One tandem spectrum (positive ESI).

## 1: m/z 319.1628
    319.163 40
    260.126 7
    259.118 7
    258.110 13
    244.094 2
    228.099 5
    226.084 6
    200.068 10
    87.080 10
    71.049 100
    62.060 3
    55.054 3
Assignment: Level 2: Fluvoxamine | C15H21F3N2O2 | [M+H]+ | COCCCCC(=NOCCN)c1ccc(C(F)(F)F)cc1 The spectrum does not separate it from fluvoxamine CR (COCCCC=C(NOCCN)c1ccc(C(F)(F)F)cc1). Compound class: Benzene and substituted derivatives.
Assigned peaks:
  55.054: C4H7+
  62.060: C2H8NO+
  71.049: C4H7O+
  87.080: C5H11O+
  200.068: C10H9F3N+ (loss of C5H13NO2)
  226.084: C12H11F3N+ (loss of C3H11NO2)
  228.099: C12H13F3N+ (loss of C3H9NO2)
  244.094: C12H13F3NO+ (loss of C3H9NO)
  258.110: C13H15F3NO+ (loss of C2H7NO)
  260.126: C13H17F3NO+ (loss of C2H5NO)
  319.163: C15H22F3N2O2+ precursor
